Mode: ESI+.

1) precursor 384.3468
338.3418 100 C22H44NO+
339.3432 57
177.1636 22 C13H21+
321.3181 19
338.2946 18
97.0991 16
109.9076 14
81.0690 10 C6H9+
339.1907 9
340.3448 9
82.0744 8
106.0731 8
114.0882 8
125.1172 8
142.1123 8
382.4052 8
135.1180 7
153.1234 6
326.1046 6
340.1524 6
365.2520 5
151.1468 5 C11H19+
303.3167 5
Result: Ion formula C23H46NO3+; adduct and structure open. Confidence 0.99. Retention 463 s.
Possible structures for C23H45NO3 [M+H]+ (probability): 2-amino-8-oxotricosanoic acid, CCCCCCCCCCCCCCCC(=O)CCCCCC(N)C(=O)O: 14%; none of these: 86%

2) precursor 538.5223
282.2771 100 C18H36NO+
264.2691 64 C18H34N+
536.5775 44
536.4323 38
197.1303 20
520.5082 20 C34H66NO2+
157.1014 19 C12H13+
283.2775 17
339.3304 16
284.2943 15 C18H38NO+
265.2739 13
521.5189 13
121.1008 12 C9H13+
262.1733 12
311.3040 12
165.0678 11
301.3071 11
254.1402 11
281.2906 10
445.3798 10
149.1330 10 C11H17+
312.2998 10
209.1306 10
253.2712 9
195.0516 9
83.0856 9 C6H11+
228.0264 8
133.1020 8
107.0832 8
299.2900 8
95.0848 7 C7H11+
226.1686 7
299.3182 7
300.3183 7
417.2280 7
117.0698 7 C9H9+
Result: Head-group and chain ions give ceramide: Cer 18:1;O2/16:0, C34H67NO3, [M+H]+. Double-bond positions are not determined. Retention 594 s.

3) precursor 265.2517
265.2538 100 precursor
121.1011 14 C9H13+
83.0846 13 C6H11+
135.1163 13 C10H15+
111.0872 12
195.1802 8
81.0578 8
79.0521 7
81.0706 7 C6H9+
95.0849 6 C7H11+
241.9886 6
247.2426 5 C18H31+
191.1763 5
151.1491 4
Result: Ion formula C18H33O+; adduct and structure open. Confidence 0.99. Retention 511 s.

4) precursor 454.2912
313.2755 100
454.2935 54 precursor
452.2270 41
282.2783 25 C18H36NO+
436.2834 24 C21H43NO6P+
283.2867 20
392.2086 20
408.1616 18
451.2359 17
97.1032 15
339.1364 15
314.2787 15
393.2300 12
197.1486 11
391.2150 11
123.1169 10 C9H15+
303.1943 10 C19H27O3+
157.9908 10
170.1367 9
195.0479 9
85.0984 9
157.1191 9
158.1500 9
216.1830 9
155.0122 9
161.1319 8 C12H17+
257.1846 8
393.7297 8
188.1500 8
244.0376 8
436.1713 8
177.1650 7
284.2881 7
419.1778 7
111.1037 7
282.1026 7
Result: lysophosphatidylethanolamine; LPE 16:0; C21H44NO7P; [M+H]+. Retention 348 s.

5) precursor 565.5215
265.2522 100 C18H33O+
283.2629 75 C18H35O2+
266.2555 25
247.2412 23 C18H31+
284.2658 13
529.4979 10 C36H65O2+
547.5106 8 C36H67O3+
135.1162 8 C10H15+
199.1692 7 C12H23O2+
143.1064 6 C8H15O2+
185.1523 5 C11H21O2+
83.0853 5 C6H11+
153.1283 5
97.1006 5 C7H13+
149.1317 5 C11H17+
163.1478 5 C12H19+
139.1109 4 C9H15O+
530.5009 4
171.1380 4
227.2018 4
121.1002 4
157.1236 4
213.1847 4
248.2449 4
167.1421 3
177.1627 3
85.1008 3
191.1796 3
81.0700 3
151.1470 3
Result: Ion formula C36H69O4+; adduct and structure open. Class: Fatty Acyls. Confidence 1.00. Retention 512 s.

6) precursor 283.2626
265.2524 100 C18H33O+
139.1122 48 C9H15O+
247.2408 47 C18H31+
177.1647 45
135.1160 43 C10H15+
149.1324 36 C11H17+
153.1278 36 C10H17O+
195.1723 32
125.0961 31 C8H13O+
248.2422 28
97.1004 27 C7H13+
266.2573 27
123.1160 25 C9H15+
111.0797 25 C7H11O+
95.0871 23
283.2654 23 precursor
81.0689 21 C6H9+
213.1869 21
167.1407 20
83.0868 19
125.1310 18
157.1234 18
181.1596 17
129.0892 17
121.1016 16 C9H13+
163.1486 15
137.1315 15 C10H17+
209.1906 14 C14H25O+
85.1012 13 C6H13+
97.0656 12 C6H9O+
185.1503 12
99.0778 11
205.1959 11 C15H25+
143.1050 11
141.1632 11 C10H21+
99.1170 11 C7H15+
Result: Ion formula C18H35O2+; adduct and structure open. Confidence 1.00. Retention 387 s.

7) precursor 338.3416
338.3416 100 precursor
321.3159 17 C22H41O+
303.3054 7 C22H39+
83.0845 5 C6H11+
97.1013 4 C7H13+
111.1160 4 C8H15+
135.1170 3 C10H15+
95.0855 3 C7H11+
149.1310 3
142.1211 3
100.0741 3
114.0916 3 C6H12NO+
322.3198 3
128.1074 2 C7H14NO+
125.1303 2
184.1687 2 C11H22NO+
282.2864 2
212.2017 2 C13H26NO+
81.0728 2
150.1331 2
170.1554 2
151.1482 1 C11H19+
304.3073 1
85.1002 1 C6H13+
109.1005 1 C8H13+
123.1176 1
198.1863 1
137.1344 1
121.0993 1
99.1155 1
156.1314 1
268.2596 1
93.0707 1
111.0779 1
177.1624 1 C13H21+
240.2303 1 C15H30NO+
Result: C22H44NO+; most likely C22H43NO as [M+H]+. No structure assigned. Class: Fatty Acyls. Confidence 0.96. Retention 502 s.

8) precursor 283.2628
265.2517 100 C18H33O+
247.2423 80 C18H31+
83.0848 42 C6H11+
85.1005 35 C6H13+
181.1574 33 C12H21O+
149.1302 31
153.1269 30 C10H17O+
97.0995 29
125.0960 29 C8H13O+
163.1459 29
121.0995 28
81.0688 28 C6H9+
135.1172 28 C10H15+
167.1398 27
139.1125 26
283.2669 22
109.1009 19 C8H13+
129.0921 19
177.1624 19
97.0642 18 C6H9O+
125.1324 18 C9H17+
111.1163 17 C8H15+
209.1862 16
248.2463 15
171.1366 15 C10H19O2+
99.1154 14
115.0744 14 C6H11O2+
195.1735 13 C13H23O+
111.0768 13
191.1771 12
113.1314 12 C8H17+
137.1323 12 C10H17+
266.2585 12
93.0688 11 C7H9+
157.1216 11 C9H17O2+
107.0852 10 C8H11+
Result: Ion formula C18H35O2+; adduct and structure open. Confidence 1.00. Retention 389 s.

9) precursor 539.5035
311.2931 100 C20H39O2+
282.2796 38
265.2536 21 C18H33O+
312.2927 21
537.5294 13
247.2418 12 C18H31+
537.2474 12
266.2558 9
123.1147 9
299.3089 9
536.4629 9
135.1154 8
177.1700 7
537.5680 7
119.0850 7 C9H11+
283.2772 6
536.5789 6
121.1026 6
256.2626 6
323.2756 5
536.4301 5
444.3655 5
97.1001 5 C7H13+
137.1195 5
248.2416 4
203.0828 4
210.1291 4
445.3741 4
195.1203 4
203.1760 4
154.0757 4
107.0903 4
388.3044 4
153.1222 3
317.1809 3
533.9026 3
Result: Ion formula C34H67O4+; adduct and structure open. Confidence 0.90. Retention 601 s.

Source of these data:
Species: Homo sapiens
Acquired on: maXis impact HD
Preparation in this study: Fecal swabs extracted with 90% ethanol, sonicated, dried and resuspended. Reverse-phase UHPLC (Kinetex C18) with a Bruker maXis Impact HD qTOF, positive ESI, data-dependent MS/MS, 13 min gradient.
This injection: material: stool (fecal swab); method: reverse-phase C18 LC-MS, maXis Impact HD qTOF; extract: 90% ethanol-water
Study: American Gut Phase 1 - Metabolomics
